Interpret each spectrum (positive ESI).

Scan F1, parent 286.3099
strong (>30%): 254.2848 [C17H36N+]
medium (5-30%): 99.0820 114.1315 118.9689 135.0794 156.1783 157.1785 161.0732 170.1907 [C11H24N+] 173.0396 174.0676 184.2132 185.0987 190.0974 198.2177 212.2311 226.2523 [C15H32N+] 227.0773 240.2684 [C16H34N+] 255.2877 284.2964 286.3068
Result: Ion formula C18H40NO+; adduct and structure open. Retention time: 9.1 min.

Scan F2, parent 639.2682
strong (>30%): 257.0705 275.0800 [C15H10F3N2+] 439.1619
medium (5-30%): 173.1391 178.0671 181.1031 183.1142 185.0938 213.1247 225.0948 [C9H15F2O4+] 239.0305 239.0628 243.0965 [C8H14F3N2O3+] 276.0876 354.1726 385.2919 527.3262 538.0021 553.2820 602.0121 603.0372 637.3394
Result: Formula only (level 4): C35H37F3N2O6, [M+H]+. Retention time: 3.7 min.

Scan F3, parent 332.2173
strong (>30%): 173.1288 [C8H17N2O2+]
medium (5-30%): 115.0503 [C4H7N2O2+] 116.1115 120.0545 120.0813 [C8H10N+] 128.1079 [C7H14NO+] 129.1037 [C6H13N2O+] 130.0674 132.0112 132.1022 [C6H14NO2+] 133.1021 [C10H13+] 136.0763 [C8H10NO+] 157.0795 158.0615 [C10H8NO+] 166.0620 [C7H8N3O2+] 174.1316 198.0608 210.0948 219.1352 [C9H19N2O4+] 256.1013 257.1078 274.1150
Result: Ion formula C15H30N3O5+; adduct and structure open. Retention time: 2.9 min.
Ranked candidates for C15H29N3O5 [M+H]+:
  Ser-Leu-Leu, CC(C)CC(NC(=O)C(CC(C)C)NC(=O)C(N)CO)C(=O)O 0.15
  Thr-Val-Leu, CC(C)CC(NC(=O)C(NC(=O)C(N)C(C)O)C(C)C)C(=O)O 0.10
  Ser-Ile-Ile, CCC(C)C(NC(=O)C(NC(=O)C(N)CO)C(C)CC)C(=O)O 0.08
  Ser-Leu-Ile, CCC(C)C(NC(=O)C(CC(C)C)NC(=O)C(N)CO)C(=O)O 0.05
  Ser-Ile-Leu, CCC(C)C(NC(=O)C(N)CO)C(=O)NC(CC(C)C)C(=O)O 0.04
  not listed 0.58

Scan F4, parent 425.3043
strong (>30%): 105.0713 [C8H9+] 107.0853 [C8H11+] 119.0876 145.1020 [C11H13+] 147.1171 [C11H15+] 157.1016 [C12H13+] 161.0952 161.1318 173.0953 175.1125 [C12H15O+] 183.1176 [C14H15+] 185.1319 [C14H17+] 187.1128 [C13H15O+] 191.1069 [C12H15O2+] 197.1317 227.1461 237.1640 [C18H21+] 255.1741 [C18H23O+] 267.1746 [C19H23O+] 285.1841 [C19H25O2+] 409.3067
medium (5-30%): 283.1713 [C19H23O2+]
Result: Ion formula C28H41O3+; adduct and structure open. Retention time: 7.3 min.

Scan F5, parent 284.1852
strong (>30%): 202.1083 [C9H16NO4+]
medium (5-30%): 101.0245 [C4H5O3+] 110.0995 123.1179 [C9H15+] 124.1223 127.0387 [C6H7O3+] 145.0490 [C6H9O4+] 159.1175 [C12H15+] 186.1000 203.1136 221.1555 [C14H21O2+] 222.1625 227.1364 228.0557 228.1248 [C11H18NO4+] 245.1490
weak (<5%): 113.0145 128.0294 184.0993 193.1610 265.0466 269.2430
Result: Ion formula C15H26NO4+; adduct and structure open. Retention time: 3.7 min.

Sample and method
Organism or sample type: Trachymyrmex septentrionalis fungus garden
MS platform: maXis
Sample metadata: extract: dichloromethane:methanol 2:1; method: C18 reversed phase, ESI positive, maXis Q-TOF; material: fungus garden
Title: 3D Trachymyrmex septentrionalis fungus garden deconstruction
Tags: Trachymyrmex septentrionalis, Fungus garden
